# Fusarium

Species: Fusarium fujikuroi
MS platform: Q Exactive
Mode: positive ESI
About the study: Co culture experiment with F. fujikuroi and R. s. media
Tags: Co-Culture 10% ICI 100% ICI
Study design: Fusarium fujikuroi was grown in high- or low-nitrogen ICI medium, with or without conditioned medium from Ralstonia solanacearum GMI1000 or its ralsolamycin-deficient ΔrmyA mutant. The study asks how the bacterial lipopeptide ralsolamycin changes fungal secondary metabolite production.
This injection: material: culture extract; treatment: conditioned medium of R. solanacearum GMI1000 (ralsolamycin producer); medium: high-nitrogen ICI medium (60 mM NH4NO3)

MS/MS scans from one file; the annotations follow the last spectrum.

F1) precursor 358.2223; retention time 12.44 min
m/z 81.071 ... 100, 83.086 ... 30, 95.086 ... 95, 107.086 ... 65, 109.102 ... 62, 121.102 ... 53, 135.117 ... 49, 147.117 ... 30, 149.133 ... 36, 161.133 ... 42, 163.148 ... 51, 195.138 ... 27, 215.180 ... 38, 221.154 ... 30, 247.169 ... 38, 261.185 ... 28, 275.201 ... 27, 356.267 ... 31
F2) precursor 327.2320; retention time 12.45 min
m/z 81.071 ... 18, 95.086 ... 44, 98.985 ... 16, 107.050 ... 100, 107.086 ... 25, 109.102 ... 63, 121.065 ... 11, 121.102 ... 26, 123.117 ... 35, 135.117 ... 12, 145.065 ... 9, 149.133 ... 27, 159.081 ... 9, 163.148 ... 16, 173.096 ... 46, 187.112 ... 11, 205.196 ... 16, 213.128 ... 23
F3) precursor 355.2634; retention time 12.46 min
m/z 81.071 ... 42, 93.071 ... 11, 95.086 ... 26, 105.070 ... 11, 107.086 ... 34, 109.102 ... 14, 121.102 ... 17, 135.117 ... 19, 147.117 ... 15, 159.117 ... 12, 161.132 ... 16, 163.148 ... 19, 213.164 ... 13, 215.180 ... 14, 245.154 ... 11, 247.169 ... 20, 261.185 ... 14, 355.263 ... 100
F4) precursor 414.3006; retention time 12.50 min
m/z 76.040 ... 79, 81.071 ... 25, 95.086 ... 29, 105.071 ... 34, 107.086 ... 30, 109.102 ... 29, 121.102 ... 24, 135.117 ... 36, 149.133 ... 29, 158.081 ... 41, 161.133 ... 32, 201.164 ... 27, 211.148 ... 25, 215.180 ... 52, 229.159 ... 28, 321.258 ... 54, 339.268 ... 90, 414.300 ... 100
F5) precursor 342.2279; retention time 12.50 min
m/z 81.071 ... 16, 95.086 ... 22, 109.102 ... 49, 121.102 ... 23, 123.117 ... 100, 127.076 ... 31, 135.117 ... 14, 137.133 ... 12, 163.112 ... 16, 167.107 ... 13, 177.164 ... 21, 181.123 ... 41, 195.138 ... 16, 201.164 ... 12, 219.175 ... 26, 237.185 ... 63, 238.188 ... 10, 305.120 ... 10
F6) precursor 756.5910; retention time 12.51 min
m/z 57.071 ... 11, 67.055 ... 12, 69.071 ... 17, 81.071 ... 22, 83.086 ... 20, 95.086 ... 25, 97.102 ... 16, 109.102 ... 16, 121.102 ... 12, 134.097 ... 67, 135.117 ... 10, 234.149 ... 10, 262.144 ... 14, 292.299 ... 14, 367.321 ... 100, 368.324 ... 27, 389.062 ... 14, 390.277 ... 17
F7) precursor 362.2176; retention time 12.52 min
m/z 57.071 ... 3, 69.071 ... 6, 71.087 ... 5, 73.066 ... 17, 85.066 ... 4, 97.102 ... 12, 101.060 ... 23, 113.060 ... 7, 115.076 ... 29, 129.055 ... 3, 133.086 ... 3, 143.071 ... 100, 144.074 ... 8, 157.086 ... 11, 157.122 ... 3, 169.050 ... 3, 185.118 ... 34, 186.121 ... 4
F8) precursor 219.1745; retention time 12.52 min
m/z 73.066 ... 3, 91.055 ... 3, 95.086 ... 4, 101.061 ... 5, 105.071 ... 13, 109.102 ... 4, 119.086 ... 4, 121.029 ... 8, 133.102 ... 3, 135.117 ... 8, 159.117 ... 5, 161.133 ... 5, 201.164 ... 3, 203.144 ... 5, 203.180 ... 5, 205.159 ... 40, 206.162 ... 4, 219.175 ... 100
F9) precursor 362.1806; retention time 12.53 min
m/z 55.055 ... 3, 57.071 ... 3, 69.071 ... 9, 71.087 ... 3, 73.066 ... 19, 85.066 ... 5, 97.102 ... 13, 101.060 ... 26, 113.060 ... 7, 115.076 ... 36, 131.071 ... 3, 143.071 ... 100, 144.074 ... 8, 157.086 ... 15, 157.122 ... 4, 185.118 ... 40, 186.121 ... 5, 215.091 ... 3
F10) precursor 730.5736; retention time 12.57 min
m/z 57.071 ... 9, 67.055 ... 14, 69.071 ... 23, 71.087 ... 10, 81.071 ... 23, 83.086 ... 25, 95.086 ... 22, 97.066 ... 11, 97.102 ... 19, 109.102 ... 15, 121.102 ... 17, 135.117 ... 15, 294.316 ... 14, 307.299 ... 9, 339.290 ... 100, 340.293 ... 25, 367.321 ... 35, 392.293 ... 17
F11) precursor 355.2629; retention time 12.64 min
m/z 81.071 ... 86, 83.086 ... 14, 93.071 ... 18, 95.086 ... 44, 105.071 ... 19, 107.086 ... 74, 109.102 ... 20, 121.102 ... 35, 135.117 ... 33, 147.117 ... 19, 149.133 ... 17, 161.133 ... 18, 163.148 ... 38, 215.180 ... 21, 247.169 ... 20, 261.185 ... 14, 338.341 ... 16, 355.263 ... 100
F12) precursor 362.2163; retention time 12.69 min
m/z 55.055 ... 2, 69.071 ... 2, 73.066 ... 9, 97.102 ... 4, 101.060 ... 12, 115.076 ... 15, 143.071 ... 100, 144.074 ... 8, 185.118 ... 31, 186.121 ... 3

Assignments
F1 (358.2223): Ion formula C18H32NO6+; adduct and structure open. (p = 0.94).
Fragment ions: 261.185 C17H25O2+; 247.169 C16H23O2+; 221.154 C14H21O2+; 215.180 C16H23+; 195.138 C12H19O2+; 163.148 C12H19+; 161.133 C12H17+; 149.133 C11H17+; 147.117 C11H15+; 135.117 C10H15+; 121.102 C9H13+; 109.102 C8H13+; 107.086 C8H11+; 95.086 C7H11+; 83.086 C6H11+; 81.071 C6H9+
F2 (327.2320): Ion formula C22H31O2+; adduct and structure open.
Fragment ions: 213.128 C15H17O+; 205.196 C15H25+; 187.112 C13H15O+; 173.096 C12H13O+; 163.148 C12H19+; 159.081 C11H11O+; 149.133 C11H17+; 145.065 C10H9O+; 135.117 C10H15+; 123.117 C9H15+; 121.102 C9H13+; 121.065 C8H9O+; 109.102 C8H13+; 107.086 C8H11+; 107.050 C7H7O+; 95.086 C7H11+; 81.071 C6H9+
F3 (355.2634): Ion formula C24H35O2+; adduct and structure open. Class: Steroids and steroid derivatives. (p = 1.00).
Fragment ions: 355.263 C24H35O2+ precursor; 261.185 C17H25O2+; 247.169 C16H23O2+; 245.154 C16H21O2+; 215.180 C16H23+; 213.164 C16H21+; 163.148 C12H19+; 161.132 C12H17+; 159.117 C12H15+; 147.117 C11H15+; 135.117 C10H15+; 121.102 C9H13+; 109.102 C8H13+; 107.086 C8H11+; 105.070 C8H9+; 95.086 C7H11+; 93.071 C7H9+; 81.071 C6H9+
F4 (414.3006): Ion formula C26H40NO3+; adduct and structure open. Class: Steroids and steroid derivatives. Possibly formed in the source.
Fragment ions: 414.300 C26H40NO3+ precursor; 339.268 C24H35O+; 321.258 C24H33+; 229.159 C16H21O+; 215.180 C16H23+; 211.148 C16H19+; 201.164 C15H21+; 161.133 C12H17+; 158.081 C7H12NO3+; 149.133 C11H17+; 135.117 C10H15+; 121.102 C9H13+; 109.102 C8H13+; 107.086 C8H11+; 105.071 C8H9+; 95.086 C7H11+; 81.071 C6H9+; 76.040 C2H6NO2+
F5 (342.2279): Likely formula C18H28O5 ([M+NH4]+, ion C18H32NO5+). (p = 0.94).
Fragment ions: 237.185 C15H25O2+; 219.175 C15H23O+; 201.164 C15H21+; 195.138 C12H19O2+; 181.123 C11H17O2+; 177.164 C13H21+; 167.107 C10H15O2+; 163.112 C11H15O+; 137.133 C10H17+; 135.117 C10H15+; 127.076 C7H11O2+; 123.117 C9H15+; 121.102 C9H13+; 109.102 C8H13+; 95.086 C7H11+; 81.071 C6H9+
F6 (756.5910): Likely formula C43H82NO7P ([M+H]+, ion C43H83NO7P+). (p = 0.96).
Fragment ions: 390.277 C20H41NO4P+; 367.321 C23H43O3+; 262.144 C15H20NO3+; 234.149 C14H20NO2+; 135.117 C10H15+; 134.097 C9H12N+; 121.102 C9H13+; 109.102 C8H13+; 97.102 C7H13+; 95.086 C7H11+; 83.086 C6H11+; 81.071 C6H9+; 69.071 C5H9+; 67.055 C5H7+; 57.071 C4H9+
F7 (362.2176): Likely formula C17H28O7 ([M+NH4]+, ion C17H32NO7+). (p = 0.94).
Fragment ions: 185.118 C10H17O3+; 157.086 C8H13O3+; 115.076 C6H11O2+; 113.060 C6H9O2+; 101.060 C5H9O2+; 97.102 C7H13+; 73.066 C4H9O+; 71.087 C5H11+; 69.071 C5H9+
F8 (219.1745): Ion formula C15H23O+; adduct and structure open. (p = 1.00).
Fragment ions: 219.175 C15H23O+ precursor; 205.159 C14H21O+; 203.144 C14H19O+; 201.164 C15H21+; 161.133 C12H17+; 159.117 C12H15+; 135.117 C10H15+; 133.102 C10H13+; 119.086 C9H11+; 109.102 C8H13+; 105.071 C8H9+; 95.086 C7H11+; 91.055 C7H7+; 73.066 C4H9O+
F9 (362.1806): Likely formula C16H24O8 ([M+NH4]+, ion C16H28NO8+). (p = 0.94).
Fragment ions: 185.118 C10H17O3+; 157.086 C8H13O3+; 115.076 C6H11O2+; 113.060 C6H9O2+; 101.060 C5H9O2+; 97.102 C7H13+; 85.066 C5H9O+; 73.066 C4H9O+; 69.071 C5H9+
F10 (730.5736): Ion formula C41H81NO7P+; adduct and structure open.
Fragment ions: 392.293 C20H43NO4P+; 367.321 C23H43O3+; 339.290 C21H39O3+; 307.299 C21H39O+; 294.316 C20H40N+; 135.117 C10H15+; 121.102 C9H13+; 109.102 C8H13+; 97.102 C7H13+; 97.066 C6H9O+; 95.086 C7H11+; 83.086 C6H11+; 81.071 C6H9+; 71.087 C5H11+; 69.071 C5H9+; 67.055 C5H7+; 57.071 C4H9+
F11 (355.2629): Ion formula C24H35O2+; adduct and structure open.
Fragment ions: 355.263 C24H35O2+ precursor; 261.185 C17H25O2+; 247.169 C16H23O2+; 215.180 C16H23+; 163.148 C12H19+; 161.133 C12H17+; 149.133 C11H17+; 147.117 C11H15+; 135.117 C10H15+; 121.102 C9H13+; 109.102 C8H13+; 107.086 C8H11+; 105.071 C8H9+; 95.086 C7H11+; 93.071 C7H9+; 83.086 C6H11+; 81.071 C6H9+
F12 (362.2163): Likely formula C17H28O7 ([M+NH4]+, ion C17H32NO7+). (p = 0.93).
Fragment ions: 185.118 C10H17O3+; 115.076 C6H11O2+; 101.060 C5H9O2+; 73.066 C4H9O+
